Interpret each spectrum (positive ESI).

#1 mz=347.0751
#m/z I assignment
258.0520 43
269.0430 172 C15H9O5+ (loss of C2H6O3)
285.0393 70 C15H9O6+ (loss of C2H6O2)
286.0453 253
287.0521 50
289.0331 999 C14H9O7+ (loss of C3H6O)
290.0364 114
297.0379 420 C16H9O6+ (loss of CH6O2)
298.0430 45
302.0405 74
313.0331 90 C16H9O7+ (loss of CH6O)
314.0401 632
315.0448 165
317.0274 276 C15H9O8+ (loss of C2H6)
331.0435 952 C16H11O8+ (loss of CH4)
332.0501 604
333.0538 99
347.0750 940 C17H15O8+ (precursor)
ID: Neutral formula C17H14O8 ([M+H]+); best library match Axillarin, SMILES COc1c(O)cc2oc(-c3ccc(O)c(O)c3)c(OC)c(=O)c2c1O. Regioisomers cannot be ruled out by MS2. Belongs to Phenylpropanoids and polyketides > Flavonoids. tR 4.8 min.

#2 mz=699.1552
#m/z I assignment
177.0527 132 C10H9O3+
189.0533 14
205.0472 14
232.0703 19
260.0665 436
261.0707 93
271.0592 22
273.0742 26
289.0691 18
291.0843 16
299.0526 16
332.0507 49
335.0757 37
347.0750 999
348.0790 190
349.0806 25
353.0847 55
354.0838 13
ID: The ion is C33H31O17+. Class: Flavonoids. tR 5.1 min.

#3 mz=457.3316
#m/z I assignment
119.0830 257 C9H11+
121.0998 274 C9H13+
129.0527 191 C6H9O3+
145.0977 238 C11H13+
147.0642 189 C6H11O4+
147.1139 278 C11H15+
149.1303 209 C11H17+
161.1301 233 C12H17+
163.1453 279 C12H19+
177.1624 323 C13H21+
187.1467 999 C14H19+
189.1626 440 C14H21+
201.1613 345 C15H21+
203.1797 214
205.1564 359 C14H21O+
359.0743 206
393.3139 225 C28H41O+ (loss of CH2O2 + H2O)
411.3255 269 C28H43O2+ (loss of CH2O2)
ID: The ion is C29H45O4+. tR 5.0 min.

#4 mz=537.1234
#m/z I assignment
297.0371 11
303.0482 25
328.0562 55
329.0609 13
331.0433 57
345.0591 29
346.0669 123
347.0703 24
361.0906 999 C18H17O8+
362.0939 218
363.0959 28
537.1235 23 C24H25O14+ (precursor)
ID: Likely formula C24H24O14 ([M+H]+, ion C24H25O14+). Class: Flavonoids. tR 4.4 min.

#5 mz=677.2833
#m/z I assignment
129.1017 129 C6H13N2O+
159.0898 244 C10H11N2+
166.0840 171 C9H12NO2+
204.0634 318 C11H10NO3+
285.1218 167
303.1353 201
325.1177 444
432.1562 111
462.1678 148 C23H28NO9+
463.1688 128
474.1641 999 C26H24N3O6+
475.1675 257
506.1934 192
585.2305 205 C32H33N4O7+ (loss of C3H8O3)
609.2313 134
627.2470 710
628.2486 419
659.2729 109
ID: Likely formula C35H40N4O10 ([M+H]+, ion C35H41N4O10+). Class: Tetrapyrroles and derivatives. tR 4.5 min.
Structure candidates for C35H40N4O10 [M+H]+, most likely first: Ep-PxB-3, COC(=O)C1C(=O)c2c([nH]c(Cc3[nH]c(C=O)c(C)c3CCO)c2C)C1c1[nH]c(C=C2NC(=O)C(C(O)CO)=C2C)c(C)c1CCC(=O)O (in silico): 0.11; not listed: 0.89

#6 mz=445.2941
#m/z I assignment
173.0937 304 C12H13O+
191.1043 276 C12H15O2+
249.1470 272 C15H21O3+
255.1727 266 C18H23O+
265.1581 185
283.1683 373 C19H23O2+
301.1785 593 C19H25O3+
302.1836 220
313.2141 348 C21H29O2+
329.2102 209 C21H29O3+
331.2246 484 C21H31O3+
353.2100 160
371.2213 999 C23H31O4+ (loss of C4H10O)
372.2231 279
409.2737 384 C27H37O3+ (loss of 2 H2O)
427.2831 612 C27H39O4+ (loss of H2O)
428.2869 184
445.2943 307 C27H41O5+ (precursor)
ID: The ion is C27H41O5+. Class: Steroids and steroid derivatives. tR 3.9 min.

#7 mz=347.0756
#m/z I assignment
86.0943 50
120.0791 47
129.1021 43
145.0483 47
202.1032 62
261.0411 60
289.0321 96 C14H9O7+ (loss of C3H6O)
303.0490 48
315.0517 43
317.0300 89
331.0428 115
332.0500 999
333.0558 139
347.0748 302 C17H15O8+ (precursor)
ID: Formula C17H14O8, ion [M+H]+. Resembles Limocitrin (COc1cc(-c2oc3c(OC)c(O)cc(O)c3c(=O)c2O)ccc1O) but not peak for peak; possibly an isomer. The isomer Quercetagetin 3,3'-dimethyl ether (COc1cc(-c2oc3cc(O)c(O)c(O)c3c(=O)c2OC)ccc1O) fits about as well. Belongs to Phenylpropanoids and polyketides / Flavonoids. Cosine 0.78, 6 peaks. tR 3.7 min.

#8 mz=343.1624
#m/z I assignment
120.0783 53
145.0296 105
177.0534 145 C10H9O3+
188.0646 267 C9H11NNaO2+
196.0930 999
331.0420 67
343.1624 765 C17H24N2NaO4+ (precursor)
ID: Likely formula C17H24N2O4 ([M+Na]+, ion C17H24N2NaO4+). Class: Carboxylic acids and derivatives. Another ion of the same compound would help confirm this. tR 4.6 min.

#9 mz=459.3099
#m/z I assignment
111.0792 277 C7H11O+
173.0950 198 C12H13O+
173.1310 664 C13H17+
231.1369 140 C15H19O2+
283.1636 132 C19H23O2+
293.1872 159
301.1790 315 C19H25O3+
311.1977 639 C21H27O2+
312.2006 138
329.2104 999 C21H29O3+
330.2135 218
331.2269 169 C21H31O3+
347.2215 185 C21H31O4+
357.2061 161 C22H29O4+
371.2219 634 C23H31O4+ (loss of C5H12O)
372.2194 150
441.2977 299 C28H41O4+ (loss of H2O)
459.3080 181 C28H43O5+ (precursor)
ID: The ion is C28H43O5+. Class: Steroids and steroid derivatives. tR 4.1 min.
Structure candidates for C28H44O6 [M+H-H2O]+, most likely first: CC(C)C(C)C1OC1C(C)(O)C1CCC2(O)C3=CC(=O)C4CC(O)C(O)CC4(C)C3CCC12C: 0.07; C=C(CC(O)C(C)(O)C1CCC2(O)C3=CC(=O)C4CC(O)C(O)CC4(C)C3CCC12C)C(C)C: 0.05; not listed: 0.88

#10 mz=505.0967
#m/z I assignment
314.0403 152
315.0440 23
329.0643 999 C17H13O7+
330.0675 197
331.0702 27
505.0975 49 C23H21O13+ (precursor)
ID: Likely formula C23H20O13 ([M+H]+, ion C23H21O13+). tR 4.7 min.

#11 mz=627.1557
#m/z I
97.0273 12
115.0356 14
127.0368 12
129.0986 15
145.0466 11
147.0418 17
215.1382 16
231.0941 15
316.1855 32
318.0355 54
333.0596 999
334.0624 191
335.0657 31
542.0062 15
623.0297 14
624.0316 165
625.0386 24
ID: The ion is C27H31O17+. tR 3.8 min.

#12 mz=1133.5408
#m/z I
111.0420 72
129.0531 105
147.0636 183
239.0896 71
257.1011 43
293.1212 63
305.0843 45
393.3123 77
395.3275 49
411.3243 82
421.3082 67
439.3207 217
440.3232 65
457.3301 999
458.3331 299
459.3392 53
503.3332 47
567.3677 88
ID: No annotation. tR 5.0 min.

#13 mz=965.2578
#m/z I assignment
177.0529 999 C10H9O3+
178.0564 106
195.0635 60 C10H11O4+
301.1787 63 C19H25O3+
321.0956 215
322.0989 36
333.0592 595
334.0626 102
339.1063 737 C16H19O8+
340.1096 126
409.2728 36
427.2831 114
428.2862 47
445.2940 136 C27H41O5+
446.2982 56
463.3046 177
464.3081 81
481.3154 33
ID: The ion is C43H49O25+. Class: Flavonoids. tR 3.9 min.

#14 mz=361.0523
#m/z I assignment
91.0521 47
98.9736 22
119.0472 199
120.0500 34
126.9681 17
144.9798 18
147.0419 999
148.0455 105
149.0497 15
169.0232 124 C9H6NaO2+
173.0042 14
215.0147 146
221.0097 17
257.0298 13
ID: Likely formula C15H14O9 ([M+Na]+, ion C15H14NaO9+). tR 3.7 min.
Structure candidates for C15H14O9 [M+Na]+, most likely first: 2-O-acetyl-trans-coutaric acid, CC(=O)OC(C(=O)O)C(OC(=O)C=Cc1ccc(O)cc1)C(=O)O: 0.10; O=C(O)CC(C(=O)O)C(OC(=O)C=Cc1ccc(O)cc1)C(=O)O: 0.07; O=C(O)CC(CC(=O)O)(OC(=O)C=Cc1ccc(O)cc1)C(=O)O (in silico): 0.04; not listed: 0.79

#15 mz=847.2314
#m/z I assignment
127.0376 42 C6H7O3+
145.0269 32
177.0528 999 C10H9O3+
178.0564 102
179.0580 10
195.0623 27
261.0728 20
321.0958 132
322.0988 26
339.1064 351 C16H19O8+
340.1100 61
347.0753 488
348.0781 92
349.0792 14
ID: The ion is C39H43O21+. Class: Flavonoids. tR 4.2 min.

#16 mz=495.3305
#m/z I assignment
111.0781 350 C7H11O+
137.0942 418 C9H13O+
139.1100 370 C9H15O+
145.0984 999 C11H13+
159.1150 403 C12H15+
173.0952 344 C12H13O+
173.1298 424 C13H17+
177.1256 729 C12H17O+
179.1412 528 C12H19O+
219.1366 951 C14H19O2+
283.1674 401
293.1893 321 C14H29O6+
311.1984 525
329.2090 682
339.1951 410
357.2045 818
457.2939 735
459.3093 569 C28H43O5+ (loss of 2 H2O)
ID: The ion is C28H47O7+. tR 4.2 min.
Structure candidates for C28H46O7 [M+H]+, most likely first: Makisteron-A, CC(CC(O)C(C)(O)C1CCC2(O)C3=CC(=O)C4CC(O)C(O)CC4(C)C3CCC12C)C(C)(C)O: 0.11; CC(C)C(C)(O)CC(O)C(C)(O)C1CCC2(O)C3=C(CCC12C)C1(C)CC(O)C(O)CC1C(=O)C3: 0.07; makisterone B, CC(CO)C(C)CC(O)C(C)(O)C1CCC2(O)C3=CC(=O)C4CC(O)C(O)CC4(C)C3CCC12C: 0.04; CC(CO)CC(C)C(O)C(C)(O)C1CCC2(O)C3=CC(=O)C4CC(O)C(O)CC4(C)C3CCC12C: 0.04; not listed: 0.74

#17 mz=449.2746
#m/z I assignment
84.0791 85 C5H10N+
86.0952 99 C5H12N+
103.0525 21
120.0788 999 C8H10N+
121.0824 89
128.1048 160 C7H14NO+
129.1006 223 C6H13N2O+
130.0849 290 C6H12NO2+
131.0867 13
147.1109 449 C6H15N2O2+
148.1116 21
156.0998 37
276.1699 35
277.1527 19
285.1603 17
294.1805 317
295.1846 66
449.2751 191 C23H37N4O5+ (precursor)
ID: Likely formula C23H36N4O5 ([M+H]+, ion C23H37N4O5+). Class: Polypeptides. tR 3.9 min.
Structure candidates for C23H36N4O5 [M+H]+, most likely first: CCC(C)C(NC(C)=O)C(=O)NC(Cc1ccccc1)C(=O)NC(CCCCN)C(=O)O (in silico): 0.12; CC(=O)NC(CC(C)C)C(=O)NC(Cc1ccccc1)C(=O)NC(CCCCN)C(=O)O (in silico): 0.08; not listed: 0.80

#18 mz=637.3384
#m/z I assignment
104.0522 166 C4H10NS+
120.0787 174 C8H10N+
129.0997 67 C6H13N2O+
149.0720 347 C5H13N2OS+
214.1553 57 C15H20N+
232.1095 100
233.1635 105
243.0786 113
260.1043 999
261.1086 133
261.1550 74
262.0998 76
265.1517 107 C14H21N2O3+
373.1882 291
374.1927 70
378.2398 66
633.8415 121
634.3373 62
ID: Likely formula C30H48N6O7S ([M+H]+, ion C30H49N6O7S+). Class: Carboxylic acids and derivatives. tR 4.3 min.
Structure candidates for C30H48N6O7S [M+H]+, most likely first: CSCCC(N)C(=O)NC(CCC(N)=O)C(=O)NC(CC(C)C)C(=O)NC(Cc1ccccc1)C(=O)NC(C(=O)O)C(C)C (in silico): 0.09; CCC(C)C(NC(=O)C(CCC(N)=O)NC(=O)C(N)CCSC)C(=O)NC(Cc1ccccc1)C(=O)NC(C(=O)O)C(C)C (in silico): 0.08; not listed: 0.83

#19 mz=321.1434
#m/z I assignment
120.0778 48 C8H10N+
122.0579 260 C7H8NO+
129.0990 46 C6H13N2O+
136.0735 489 C8H10NO+
137.0742 55
164.0678 999 C9H10NO2+
165.0698 70
182.0796 178 C9H12NO3+
183.0310 45
251.0204 49
ID: The ion is C16H21N2O5+. tR 3.7 min.

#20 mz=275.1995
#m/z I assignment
81.0691 152 C6H9+
91.0518 307 C7H7+
93.0674 164 C7H9+
95.0846 140 C7H11+
105.0678 999 C8H9+
107.0476 116 C7H7O+
107.0840 291 C8H11+
117.0691 164 C9H9+
119.0834 587 C9H11+
121.0994 142 C9H13+
131.0840 435 C10H11+
133.0992 718 C10H13+
145.0983 190 C11H13+
147.1154 311 C11H15+
159.1166 174 C12H15+
161.1323 178 C12H17+
163.1096 114 C11H15O+
275.2020 350
ID: The ion is C18H27O2+. Class: Fatty Acyls. tR 5.0 min.

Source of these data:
Source given for the study: food metagenome
Acquired on: maXis
Method: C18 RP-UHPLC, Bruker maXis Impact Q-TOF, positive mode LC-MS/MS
Material: food and beverage
Extract: ethanol
Project: Global Foodomics dataset 3500
Repository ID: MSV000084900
